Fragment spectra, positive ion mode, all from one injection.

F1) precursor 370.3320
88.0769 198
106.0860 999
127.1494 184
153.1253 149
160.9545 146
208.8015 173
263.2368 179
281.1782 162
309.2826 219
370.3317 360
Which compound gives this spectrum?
The ion is C22H44NO3+. Observed at 422 s.
Assigned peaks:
- 88.0769 = C4H10NO+
- 106.0860 = C4H12NO2+
- 127.1494 = C9H19+
- 370.3317 = C22H44NO3+ precursor

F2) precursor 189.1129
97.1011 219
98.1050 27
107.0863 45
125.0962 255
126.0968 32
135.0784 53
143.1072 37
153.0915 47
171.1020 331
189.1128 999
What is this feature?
Level 2: Azelaic acid | C9H16O4 | [M+H]+ | O=C(O)CCCCCCCC(=O)O. Belongs to Lipids and lipid-like molecules / Fatty Acyls. Observed at 191 s.
Assigned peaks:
- 97.1011 = C7H13+
- 107.0863 = C8H11+
- 125.0962 = C8H13O+
- 143.1072 = C8H15O2+
- 153.0915 = C9H13O2+
- 171.1020 = C9H15O3+
- 189.1128 = C9H17O4+ precursor

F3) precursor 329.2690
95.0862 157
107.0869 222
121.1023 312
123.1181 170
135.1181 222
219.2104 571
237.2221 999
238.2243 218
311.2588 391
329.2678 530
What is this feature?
The ion is C19H37O4+. Observed at 419 s.
Assigned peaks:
- 95.0862 = C7H11+
- 107.0869 = C8H11+
- 121.1023 = C9H13+
- 123.1181 = C9H15+
- 135.1181 = C10H15+
- 219.2104 = C16H27+
- 237.2221 = C16H29O+
- 311.2588 = C19H35O3+
- 329.2678 = C19H37O4+ precursor

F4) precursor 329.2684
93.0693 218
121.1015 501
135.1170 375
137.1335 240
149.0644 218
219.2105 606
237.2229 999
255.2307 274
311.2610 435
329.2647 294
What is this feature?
The ion is C19H37O4+. Observed at 418 s.
Assigned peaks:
- 93.0693 = C7H9+
- 121.1015 = C9H13+
- 135.1170 = C10H15+
- 137.1335 = C10H17+
- 219.2105 = C16H27+
- 237.2229 = C16H29O+
- 255.2307 = C16H31O2+
- 329.2647 = C19H37O4+ precursor

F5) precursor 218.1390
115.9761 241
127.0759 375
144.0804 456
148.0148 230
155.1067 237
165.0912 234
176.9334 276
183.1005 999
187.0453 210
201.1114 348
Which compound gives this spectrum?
Likely formula C10H16O4 ([M+NH4]+, ion C10H20NO4+). Observed at 122 s.
Assigned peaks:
- 127.0759 = C7H11O2+
- 155.1067 = C9H15O2+
- 165.0912 = C10H13O2+
- 183.1005 = C10H15O3+
- 201.1114 = C10H17O4+
Chance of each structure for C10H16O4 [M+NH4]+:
- 22% 6,9-dioxo-decanoic acid, CC(=O)CCC(=O)CCCCC(=O)O
- 78% something else

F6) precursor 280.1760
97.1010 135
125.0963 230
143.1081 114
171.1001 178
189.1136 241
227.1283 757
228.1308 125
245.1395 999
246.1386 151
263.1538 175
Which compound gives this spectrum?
Likely formula C12H22O6 ([M+NH4]+, ion C12H26NO6+). Observed at 186 s.
Assigned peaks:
- 97.1010 = C7H13+
- 125.0963 = C8H13O+
- 171.1001 = C9H15O3+
- 189.1136 = C9H17O4+
- 227.1283 = C12H19O4+
- 245.1395 = C12H21O5+

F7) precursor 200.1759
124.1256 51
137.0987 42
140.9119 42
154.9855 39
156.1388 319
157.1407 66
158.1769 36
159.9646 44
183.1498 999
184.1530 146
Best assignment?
The ion is C10H22N3O+. Another ion of the same compound would help confirm this. Observed at 203 s.
Assigned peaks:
- 156.1388 = C9H18NO+
- 183.1498 = C10H19N2O+

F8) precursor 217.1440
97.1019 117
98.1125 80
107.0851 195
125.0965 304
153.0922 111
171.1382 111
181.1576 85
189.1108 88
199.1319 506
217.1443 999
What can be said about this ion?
Likely formula C11H20O4 ([M+H]+, ion C11H21O4+). Observed at 264 s.
Assigned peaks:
- 97.1019 = C7H13+
- 107.0851 = C8H11+
- 125.0965 = C8H13O+
- 153.0922 = C9H13O2+
- 171.1382 = C10H19O2+
- 189.1108 = C9H17O4+
- 199.1319 = C11H19O3+
- 217.1443 = C11H21O4+ precursor
Chance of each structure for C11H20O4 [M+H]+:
- 29% azelaic acid monoethyl ester, CCOC(=O)CCCCCCCC(=O)O
- 71% something else

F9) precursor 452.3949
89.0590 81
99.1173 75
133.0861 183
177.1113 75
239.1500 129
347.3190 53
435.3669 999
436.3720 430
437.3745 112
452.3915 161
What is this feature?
Likely formula C24H50O6 ([M+NH4]+, ion C24H54NO6+). Observed at 455 s.
Assigned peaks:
- 99.1173 = C7H15+
- 239.1500 = C10H23O6+
- 435.3669 = C24H51O6+
- 452.3915 = C24H54NO6+ precursor
Chance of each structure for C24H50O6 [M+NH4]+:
- 52% CCCCCCCCCCCCCCOCCOCCOCCOCCOCCO
- 48% something else

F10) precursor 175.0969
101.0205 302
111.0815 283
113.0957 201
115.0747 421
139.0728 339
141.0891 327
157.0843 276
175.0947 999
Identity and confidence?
Likely formula C8H14O4 ([M+H]+, ion C8H15O4+). Observed at 166 s.
Assigned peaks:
- 111.0815 = C7H11O+
- 113.0957 = C7H13O+
- 115.0747 = C6H11O2+
- 157.0843 = C8H13O3+
- 175.0947 = C8H15O4+ precursor
Chance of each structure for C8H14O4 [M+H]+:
- 16% 5-hydroxy-6-methoxy-4,4-dimethyloxan-2-one, COC1OC(=O)CC(C)(C)C1O
- 84% something else

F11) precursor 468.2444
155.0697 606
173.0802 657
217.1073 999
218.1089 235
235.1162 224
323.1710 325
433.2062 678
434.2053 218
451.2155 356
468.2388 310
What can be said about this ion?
The ion is C20H38NO11+. Likely class: Carboxylic acids and derivatives. Observed at 214 s.
Assigned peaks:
- 155.0697 = C8H11O3+
- 173.0802 = C8H13O4+
- 217.1073 = C10H17O5+
- 235.1162 = C10H19O6+
- 323.1710 = C14H27O8+
- 433.2062 = C20H33O10+
- 434.2053 = C19H32NO10+
- 451.2155 = C20H35O11+
- 468.2388 = C20H38NO11+ precursor

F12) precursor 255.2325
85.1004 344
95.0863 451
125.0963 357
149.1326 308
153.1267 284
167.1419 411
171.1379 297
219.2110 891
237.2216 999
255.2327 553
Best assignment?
The ion is C16H31O2+. Observed at 446 s.
Assigned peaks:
- 85.1004 = C6H13+
- 95.0863 = C7H11+
- 125.0963 = C8H13O+
- 153.1267 = C10H17O+
- 167.1419 = C11H19O+
- 171.1379 = C10H19O2+
- 219.2110 = C16H27+
- 237.2216 = C16H29O+
- 255.2327 = C16H31O2+ precursor

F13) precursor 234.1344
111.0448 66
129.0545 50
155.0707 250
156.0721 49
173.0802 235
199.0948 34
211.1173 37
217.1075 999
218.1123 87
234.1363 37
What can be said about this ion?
The ion is C10H20NO5+. Observed at 169 s.
Assigned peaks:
- 111.0448 = C6H7O2+
- 129.0545 = C6H9O3+
- 155.0707 = C8H11O3+
- 173.0802 = C8H13O4+
- 217.1075 = C10H17O5+

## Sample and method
Organism: Homo sapiens
Acquired on: maXis
Method: C18 positive ESI, maXis Q-TOF
Time: week 9
Treatment: personal products resumed
Material: skin swab, Face
Clinical group: healthy
Dataset: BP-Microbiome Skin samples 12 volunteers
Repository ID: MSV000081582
